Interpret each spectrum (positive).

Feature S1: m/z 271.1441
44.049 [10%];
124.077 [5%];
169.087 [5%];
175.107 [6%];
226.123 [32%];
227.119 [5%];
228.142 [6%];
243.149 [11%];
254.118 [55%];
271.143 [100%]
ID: Likely formula C16H18N2O2 ([M+H]+, ion C16H19N2O2+). RT = 1.1 min.
Annotated peaks: 271.143 C16H19N2O2+ (precursor); 254.118 C16H16NO2+ (NH3 lost); 243.149 C15H19N2O+ (CO lost); 227.119 C14H15N2O+ (C2H4O lost); 226.123 C15H16NO+ (CH3NO lost); 44.049 C2H6N+

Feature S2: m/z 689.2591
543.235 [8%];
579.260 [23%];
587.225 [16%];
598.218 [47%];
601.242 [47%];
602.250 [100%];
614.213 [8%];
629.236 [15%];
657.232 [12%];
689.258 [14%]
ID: Likely formula C37H38N4O8 ([M+Na]+, ion C37H38N4NaO8+). Likely class: Tetrapyrroles and derivatives. This ion alone may not settle the call. RT = 5.1 min.
Annotated peaks: 689.258 C37H38N4NaO8+ (precursor); 657.232 C36H34N4NaO7+ (CH4O lost); 629.236 C35H34N4NaO6+ (C2H4O2 lost); 614.213 C36H33NNaO7+ (CH5N3O lost)

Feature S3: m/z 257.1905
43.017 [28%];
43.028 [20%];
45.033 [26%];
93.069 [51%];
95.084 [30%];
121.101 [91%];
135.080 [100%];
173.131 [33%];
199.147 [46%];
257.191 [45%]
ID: The ion is C18H25O+. Likely class: Prenol lipids. RT = 2.2 min.
Annotated peaks: 257.191 C18H25O+ (precursor); 199.147 C15H19+ (C3H6O lost); 173.131 C13H17+ (C5H8O lost); 135.080 C9H11O+; 121.101 C9H13+; 95.084 C7H11+; 93.069 C7H9+; 45.033 C2H5O+; 43.017 C2H3O+

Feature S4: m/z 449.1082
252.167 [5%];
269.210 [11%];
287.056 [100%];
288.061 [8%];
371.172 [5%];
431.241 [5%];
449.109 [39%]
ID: The ion is C21H21O11+. Likely class: Flavonoids. RT = 1.5 min.
Annotated peaks: 449.109 C21H21O11+ (precursor); 287.056 C15H11O6+

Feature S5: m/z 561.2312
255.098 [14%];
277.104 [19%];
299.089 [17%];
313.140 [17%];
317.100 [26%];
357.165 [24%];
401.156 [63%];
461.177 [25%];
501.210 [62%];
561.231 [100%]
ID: Likely formula C27H38O11 ([M+Na]+, ion C27H38NaO11+). RT = 2.5 min.
Possible structures for C27H38O11 [M+Na]+ (probability): CC=C(C)C(=O)OC1C(C)=C2C(C1OC(=O)CC(C)C)C(C)(OC(C)=O)CC(O)C1(O)C2OC(=O)C1(C)O 0.18; not listed 0.82
Annotated peaks: 561.231 C27H38NaO11+ (precursor); 357.165 C19H26NaO5+; 313.140 C17H22NaO4+; 255.098 C14H16NaO3+

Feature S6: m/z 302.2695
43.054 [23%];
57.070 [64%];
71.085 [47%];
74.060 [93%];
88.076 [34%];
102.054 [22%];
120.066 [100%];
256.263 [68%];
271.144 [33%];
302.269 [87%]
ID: Likely formula C17H35NO3 ([M+H]+, ion C17H36NO3+). Likely class: Carboxylic acids and derivatives. RT = 1.9 min.
Annotated peaks: 302.269 C17H36NO3+ (precursor); 256.263 C16H34NO+ (CH2O2 lost); 120.066 C4H10NO3+; 102.054 C4H8NO2+; 88.076 C4H10NO+; 74.060 C3H8NO+; 71.085 C5H11+; 57.070 C4H9+; 43.054 C3H7+

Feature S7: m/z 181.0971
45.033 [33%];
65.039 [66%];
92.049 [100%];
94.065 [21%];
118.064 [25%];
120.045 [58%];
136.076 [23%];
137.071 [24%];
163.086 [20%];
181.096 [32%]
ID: The ion is C9H13N2O2+. RT = 0.6 min.
Annotated peaks: 181.096 C9H13N2O2+ (precursor); 163.086 C9H11N2O+ (H2O lost); 137.071 C7H9N2O+ (C2H4O lost); 136.076 C8H10NO+ (CH3NO lost); 120.045 C7H6NO+ (C2H7NO lost); 118.064 C8H8N+ (CH5NO2 lost); 94.065 C6H8N+ (C3H5NO2 lost); 92.049 C6H6N+ (C3H7NO2 lost); 65.039 C5H5+; 45.033 C2H5O+

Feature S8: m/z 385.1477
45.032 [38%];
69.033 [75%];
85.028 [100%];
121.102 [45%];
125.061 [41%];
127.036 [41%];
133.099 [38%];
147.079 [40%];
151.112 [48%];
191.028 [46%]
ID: The ion is C16H26NaO9+. This ion alone may not settle the call. RT = 1.4 min.
Annotated peaks: 151.112 C10H15O+; 147.079 C8H12NaO+; 127.036 C4H8NaO3+; 121.102 C9H13+; 85.028 C4H5O2+; 69.033 C4H5O+; 45.032 C2H5O+

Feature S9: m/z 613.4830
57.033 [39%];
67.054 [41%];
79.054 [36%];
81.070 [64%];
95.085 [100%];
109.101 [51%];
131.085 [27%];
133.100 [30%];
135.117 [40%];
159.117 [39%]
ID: Likely formula C39H64O5 ([M+H]+, ion C39H65O5+). Likely class: Glycerolipids. RT = 5.7 min.
Annotated peaks: 159.117 C12H15+; 135.117 C10H15+; 133.100 C10H13+; 131.085 C10H11+; 109.101 C8H13+; 95.085 C7H11+; 81.070 C6H9+; 79.054 C6H7+; 67.054 C5H7+; 57.033 C3H5O+

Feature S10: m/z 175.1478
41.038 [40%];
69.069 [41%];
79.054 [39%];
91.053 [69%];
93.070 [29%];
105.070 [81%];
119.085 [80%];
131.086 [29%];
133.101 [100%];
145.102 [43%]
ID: The ion is C13H19+. RT = 1.4 min.
Annotated peaks: 145.102 C11H13+ (C2H6 lost); 133.101 C10H13+ (C3H6 lost); 131.086 C10H11+ (C3H8 lost); 119.085 C9H11+ (C4H8 lost); 105.070 C8H9+ (C5H10 lost); 93.070 C7H9+ (C6H10 lost); 91.053 C7H7+ (C6H12 lost); 79.054 C6H7+ (C7H12 lost); 69.069 C5H9+; 41.038 C3H5+

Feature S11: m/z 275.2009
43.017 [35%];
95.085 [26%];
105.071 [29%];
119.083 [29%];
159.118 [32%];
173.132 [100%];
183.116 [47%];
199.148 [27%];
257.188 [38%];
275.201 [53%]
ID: The ion is C18H27O2+. RT = 2.2 min.
Possible structures for C18H26O2 [M+H]+ (probability): CC(=O)C=CC=C(C)C=CC12OC1(C)CCCC2(C)C 0.21; CC(=O)C=CC=C(C)C=CC1=C(C)C(O)CCC1(C)C 0.06; Nandrolone, CC12CCC3C4CCC(=O)C=C4CCC3C1CCC2O 0.05; not listed 0.68
Annotated peaks: 275.201 C18H27O2+ (precursor); 257.188 C18H25O+ (H2O lost); 199.148 C15H19+ (C3H8O2 lost); 173.132 C13H17+; 95.085 C7H11+; 43.017 C2H3O+

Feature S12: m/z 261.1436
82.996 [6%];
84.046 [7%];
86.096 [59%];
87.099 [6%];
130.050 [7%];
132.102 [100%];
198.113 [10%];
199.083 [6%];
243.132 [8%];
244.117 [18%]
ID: C11H20N2O5, [M+H]+: gamma-Glutamylleucine or an isomer (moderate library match). C(C)(C)CC(NC(=O)CCC(N)C(=O)O)C(=O)O. Compound class: Organic acids and derivatives / Carboxylic acids and derivatives. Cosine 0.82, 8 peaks. RT = 0.7 min.
Annotated peaks: 244.117 C11H18NO5+ (NH3 lost); 243.132 C11H19N2O4+ (H2O lost); 198.113 C10H16NO3+ (CH5NO2 lost); 132.102 C6H14NO2+; 130.050 C5H8NO3+; 86.096 C5H12N+

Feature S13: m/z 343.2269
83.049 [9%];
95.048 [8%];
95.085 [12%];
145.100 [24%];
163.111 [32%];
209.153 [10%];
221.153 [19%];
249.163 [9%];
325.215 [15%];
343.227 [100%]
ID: The ion is C22H31O3+. RT = 2.5 min.
Possible structures (probability): 6alpha-Methylpregn-4-ene-3,11,20-trione, CC(=O)C1CCC2C3CC(C)C4=CC(=O)CCC4(C)C3C(=O)CC12C as [M+H]+ 0.27; CC1CC2=CC(=O)CCC2C2CCC3(C)C(CCC34CCC(=O)O4)C12 as [M+H]+ 0.15; 2alpha-Methylpregn-4-ene-3,11,20-trione, CC(=O)C1CCC2C3CCC4=CC(=O)C(C)CC4(C)C3C(=O)CC12C as [M+H]+ 0.13; CC1CC2(C)C(CCC23CCC(=O)O3)C2CCC3=CC(=O)CCC3C12 as [M+H]+ 0.07; Iloprost, CC#CCC(C)C(O)C=CC1C(O)CC2CC(=CCCCC(=O)O)CC21 as [M+H-H2O]+ 0.07; not listed 0.31
Annotated peaks: 343.227 C22H31O3+ (precursor); 325.215 C22H29O2+ (H2O lost); 249.163 C19H21+ (C3H10O3 lost); 221.153 C14H21O2+; 209.153 C13H21O2+; 163.111 C11H15O+; 145.100 C11H13+; 95.085 C7H11+; 95.048 C6H7O+; 83.049 C5H7O+

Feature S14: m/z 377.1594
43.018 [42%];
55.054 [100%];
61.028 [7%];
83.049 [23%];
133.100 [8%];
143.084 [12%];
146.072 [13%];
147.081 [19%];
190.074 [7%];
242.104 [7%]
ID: Likely formula C20H24O7 ([M+H]+, ion C20H25O7+). RT = 2.4 min.
Annotated peaks: 147.081 C10H11O+; 146.072 C10H10O+•; 143.084 C11H11+; 133.100 C10H13+; 83.049 C5H7O+; 61.028 C2H5O2+; 55.054 C4H7+; 43.018 C2H3O+

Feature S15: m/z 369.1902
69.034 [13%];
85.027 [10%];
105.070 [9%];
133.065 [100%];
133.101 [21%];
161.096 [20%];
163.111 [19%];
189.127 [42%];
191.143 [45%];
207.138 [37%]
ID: The ion is C19H29O7+. RT = 1.5 min.
Annotated peaks: 207.138 C13H19O2+; 191.143 C13H19O+; 189.127 C13H17O+; 163.111 C11H15O+; 161.096 C11H13O+; 133.101 C10H13+; 133.065 C9H9O+; 105.070 C8H9+; 85.027 C4H5O2+; 69.034 C4H5O+

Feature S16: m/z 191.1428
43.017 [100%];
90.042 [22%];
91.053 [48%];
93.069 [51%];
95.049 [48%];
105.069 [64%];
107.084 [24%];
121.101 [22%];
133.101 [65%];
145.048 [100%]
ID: The ion is C13H19O+. RT = 1.3 min.
Possible structures for C13H18O [M+H]+ (probability): 4-(2,6,6-trimethylcyclohex-2-en-1-ylidene)but-3-en-2-one, CC(=O)C=C=C1C(C)=CCCC1(C)C 0.12; not listed 0.88
Annotated peaks: 133.101 C10H13+ (C3H6O lost); 121.101 C9H13+ (C4H6O lost); 107.084 C8H11+ (C5H8O lost); 105.069 C8H9+ (C5H10O lost); 95.049 C6H7O+ (C7H12 lost); 93.069 C7H9+ (C6H10O lost); 91.053 C7H7+; 43.017 C2H3O+

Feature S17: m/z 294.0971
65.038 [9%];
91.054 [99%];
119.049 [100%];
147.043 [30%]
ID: Ion formula probably C14H16NO6+. RT = 1.3 min.
Annotated peaks: 147.043 C9H7O2+; 119.049 C8H7O+; 91.054 C7H7+; 65.038 C5H5+

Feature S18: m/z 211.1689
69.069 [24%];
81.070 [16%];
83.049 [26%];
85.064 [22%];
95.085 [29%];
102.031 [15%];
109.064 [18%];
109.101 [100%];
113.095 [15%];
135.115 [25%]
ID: The ion is C13H23O2+. Possibly formed in the source. RT = 1.5 min.
Annotated peaks: 135.115 C10H15+ (C3H8O2 lost); 113.095 C7H13O+ (C6H10O lost); 109.101 C8H13+; 109.064 C7H9O+; 95.085 C7H11+; 85.064 C5H9O+; 83.049 C5H7O+; 81.070 C6H9+; 69.069 C5H9+

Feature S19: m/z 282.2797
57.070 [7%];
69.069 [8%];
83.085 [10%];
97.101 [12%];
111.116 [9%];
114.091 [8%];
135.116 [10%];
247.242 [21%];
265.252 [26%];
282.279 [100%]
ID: [M+H]+ of FA 18:1 amide, C18H35NO; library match, given at the level the spectrum supports. Compound class: fatty acid amide. RT = 4.5 min.
Annotated peaks: 282.279 C18H36NO+ (precursor); 265.252 C18H33O+ (NH3 lost); 247.242 C18H31+ (H2O + NH3 lost); 135.116 C10H15+; 114.091 C6H12NO+; 111.116 C8H15+; 97.101 C7H13+; 83.085 C6H11+; 69.069 C5H9+; 57.070 C4H9+

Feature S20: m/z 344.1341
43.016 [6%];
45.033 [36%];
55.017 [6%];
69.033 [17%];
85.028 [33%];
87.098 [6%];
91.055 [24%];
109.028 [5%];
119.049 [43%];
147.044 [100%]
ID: The ion is C15H22NO8+. Likely class: Organooxygen compounds. RT = 1.1 min.
Annotated peaks: 147.044 C9H7O2+; 119.049 C8H7O+; 109.028 C6H5O2+; 91.055 C7H7+; 85.028 C4H5O2+; 69.033 C4H5O+; 55.017 C3H3O+; 45.033 C2H5O+

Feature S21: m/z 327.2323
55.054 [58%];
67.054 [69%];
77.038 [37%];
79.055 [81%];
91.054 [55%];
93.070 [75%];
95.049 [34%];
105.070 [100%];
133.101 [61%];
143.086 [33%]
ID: Likely formula C22H30O2 ([M+H]+, ion C22H31O2+). RT = 2.9 min.
Annotated peaks: 143.086 C11H11+; 133.101 C10H13+; 105.070 C8H9+; 95.049 C6H7O+; 93.070 C7H9+; 91.054 C7H7+; 79.055 C6H7+; 77.038 C6H5+; 67.054 C5H7+; 55.054 C4H7+

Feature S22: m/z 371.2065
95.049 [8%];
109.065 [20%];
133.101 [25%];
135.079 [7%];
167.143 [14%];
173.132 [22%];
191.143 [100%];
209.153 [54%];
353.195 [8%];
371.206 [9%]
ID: Level 3: related to the [M+H]+ ion of a known compound, CC1=C(CCC(C)OC2OC(CO)C(O)C(O)C2O)C(C)(C)CC(=O)C1, with -H2 (-2.0157 Da). Formula C19H30O7, [M+H]+. The formula is firmer than the structure. RT = 1.3 min.
Annotated peaks: 371.206 C19H31O7+ (precursor); 209.153 C13H21O2+; 191.143 C13H19O+; 173.132 C13H17+; 135.079 C9H11O+; 133.101 C10H13+; 109.065 C7H9O+; 95.049 C6H7O+

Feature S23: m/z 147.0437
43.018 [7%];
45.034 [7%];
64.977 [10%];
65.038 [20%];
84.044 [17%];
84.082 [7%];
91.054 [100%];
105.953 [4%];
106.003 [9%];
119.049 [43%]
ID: The ion is C9H7O2+. RT = 1.2 min.
Annotated peaks: 119.049 C8H7O+ (CO lost); 91.054 C7H7+ (C2O2 lost); 65.038 C5H5+ (C4H2O2 lost); 43.018 C2H3O+

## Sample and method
Organism or sample type: Thapsia garganica
Preparation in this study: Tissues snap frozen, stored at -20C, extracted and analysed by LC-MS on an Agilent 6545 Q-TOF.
Project: Thapsia Chemical Defense
Accession: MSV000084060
